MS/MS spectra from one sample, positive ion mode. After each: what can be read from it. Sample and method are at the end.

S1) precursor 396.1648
large: 379.137 361.128 [C19H21O7+ loss of H2O + NH3] 333.134 [C18H21O6+ loss of CH5NO2] 315.123 [C18H19O5+ loss of CH7NO3]
medium: 396.167 [C19H26NO8+ precursor] 378.157 [C19H24NO7+ loss of H2O] 361.166 343.118 [C19H19O6+ loss of 2 H2O + NH3] 315.159 287.128 [C17H19O4+]
Annotation: Composition C19H26NO8+; not identified further. Observed at 4.9 min.

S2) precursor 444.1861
large: 409.151 [C20H25O9+ loss of H2O + NH3] 391.137 363.144 [C19H23O7+ loss of CH7NO3]
medium: 427.165 381.156 [C19H25O8+ loss of CH5NO2] 373.125 349.129 [C18H21O7+ loss of C2H9NO3] 345.133 [C19H21O6+ loss of CH9NO4] 317.138 [C18H21O5+] 303.123 [C17H19O5+]
Annotation: Ion C20H30NO10+, likely [M+NH4]+ of C20H26O10; structure open. Observed at 4.7 min.

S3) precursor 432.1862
large: 397.151 [C19H25O9+ loss of H2O + NH3] 379.139 [C19H23O8+ loss of 2 H2O + NH3] 351.144 [C18H23O7+ loss of CH7NO3] 337.128 [C17H21O7+ loss of C2H9NO3] 319.118 [C17H19O6+]
medium: 383.137 365.124 [C18H21O8+ loss of CH9NO2] 361.128 [C19H21O7+ loss of H9NO3] 333.133 [C18H21O6+ loss of CH9NO4] 291.123 [C16H19O5+]
Annotation: Ion C19H30NO10+, likely [M+NH4]+ of C19H26O10; structure open. Observed at 4.9 min.

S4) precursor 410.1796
large: 393.156 [C20H25O8+ loss of NH3] 375.144 [C20H23O7+ loss of H2O + NH3] 357.133 [C20H21O6+ loss of 2 H2O + NH3] 347.149 [C19H23O6+ loss of CH5NO2] 229.122 [C15H17O2+]
medium: 329.138 [C19H21O5+ loss of CH7NO3] 303.159 [C18H23O4+] 301.143 [C18H21O4+] 283.132 [C18H19O3+] 275.127 [C16H19O4+]
Annotation: Ion C20H28NO8+, likely [M+NH4]+ of C20H24O8; structure open. Observed at 5.2 min.

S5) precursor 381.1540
large: 381.154 [C19H25O8+ precursor] 363.144 [C19H23O7+ loss of H2O] 317.139 [C18H21O5+ loss of CH2O2 + H2O]
medium: 364.143 345.134 [C19H21O6+ loss of 2 H2O] 335.150 [C18H23O6+ loss of CH2O2] 299.128 [C18H19O4+ loss of CH6O4] 271.133 [C17H19O3+] 229.122 [C15H17O2+] 185.133 [C14H17+]
Annotation: Composition C19H25O8+; not identified further. Observed at 4.9 min.

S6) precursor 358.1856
large: 305.138 [C17H21O5+ loss of 2 H2O + NH3]
medium: 341.123 323.149 [C17H23O6+ loss of H2O + NH3] 323.112 305.102 295.118 [C15H19O6+ loss of C2H9NO] 277.144 [C16H21O4+ loss of CH7NO3] 277.107 [C15H17O5+ loss of C2H11NO2] 179.070 [C10H11O3+] 127.075 [C7H11O2+]
Annotation: Ion C17H28NO7+, likely [M+NH4]+ of C17H24O7; structure open. Observed at 4.7 min.

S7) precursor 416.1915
large: 381.155 [C19H25O8+ loss of H2O + NH3] 381.117 363.144 [C19H23O7+ loss of 2 H2O + NH3] 353.123 [C17H21O8+ loss of C2H9NO] 335.149 [C18H23O6+ loss of CH7NO3] 335.112 [C17H19O7+ loss of C2H11NO2] 317.138 [C18H21O5+ loss of CH9NO4]
medium: 321.134 [C17H21O6+ loss of C2H9NO3] 303.123 [C17H19O5+] 275.127
Annotation: Ion C19H30NO9+, likely [M+NH4]+ of C19H26O9; structure open. Observed at 4.9 min.

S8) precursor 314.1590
large: 297.133 [C15H21O6+ loss of NH3] 279.122 [C15H19O5+ loss of H2O + NH3] 261.112 [C15H17O4+ loss of 2 H2O + NH3]
medium: 237.076 [C12H13O5+ loss of C3H11NO] 233.117 [C14H17O3+ loss of CH7NO3] 215.107 [C14H15O2+ loss of CH9NO4]
small: 251.128 [C14H19O4+ loss of CH5NO2] 205.122 [C13H17O2+] 189.127 [C13H17O+] 187.112 [C13H15O+]
Annotation: Ion C15H24NO6+, likely [M+NH4]+ of C15H20O6; structure open. Observed at 5.2 min.

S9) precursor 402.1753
large: 367.138 [C18H23O8+ loss of H2O + NH3] 349.128 [C18H21O7+ loss of 2 H2O + NH3] 339.144 [C17H23O7+ loss of CH5NO2] 321.134 [C17H21O6+ loss of CH7NO3]
medium: 385.148 307.118 [C16H19O6+ loss of C2H9NO3] 289.107 [C16H17O5+] 279.123 [C15H19O5+] 275.128 [C16H19O4+] 261.112 [C15H17O4+]
Annotation: Ion C18H28NO9+, likely [M+NH4]+ of C18H24O9; structure open. Observed at 5.2 min.

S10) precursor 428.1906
large: 393.154 [C20H25O8+ loss of H2O + NH3] 375.144 [C20H23O7+ loss of 2 H2O + NH3] 347.149 [C19H23O6+ loss of CH7NO3]
medium: 411.171 393.116 365.160 [C19H25O7+ loss of CH5NO2] 365.125 [C18H21O8+ loss of C2H9NO] 347.111 333.134 [C18H21O6+ loss of C2H9NO3] 329.138 [C19H21O5+ loss of CH9NO4]
Annotation: Ion C20H30NO9+, likely [M+NH4]+ of C20H26O9; structure open. Observed at 5.1 min.

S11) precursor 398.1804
large: 381.157 363.144 [C19H23O7+ loss of H2O + NH3] 345.133 [C19H21O6+ loss of 2 H2O + NH3] 317.139 [C18H21O5+ loss of CH7NO3]
medium: 363.106 335.149 [C18H23O6+ loss of CH5NO2] 335.112 [C17H19O7+ loss of C2H9NO] 299.128 [C18H19O4+ loss of CH9NO4] 289.144 [C17H21O4+] 271.134 [C17H19O3+]
Annotation: Ion C19H28NO8+, likely [M+NH4]+ of C19H24O8; structure open. Observed at 4.7 min.

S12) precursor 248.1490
large: 199.096 [C10H15O4+ loss of CH7NO] 141.055
medium: 109.065 [C7H9O+] 97.065 [C6H9O+] 83.086 [C6H11+]
small: 181.086 [C10H13O3+ loss of CH9NO2] 171.102 [C9H15O3+ loss of C2H7NO2] 153.091 [C9H13O2+ loss of C2H9NO3] 125.096 [C8H13O+] 107.086 [C8H11+]
Annotation: Ion C11H22NO5+, likely [M+NH4]+ of C11H18O5; structure open. Observed at 4.7 min.

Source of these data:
Source given for the study: environmental samples
MS platform: Q Exactive
Sample: setting: surface seawater, pier; method: acidic mobile phase; material: seawater dissolved organic matter
Title: 2D-DOM I
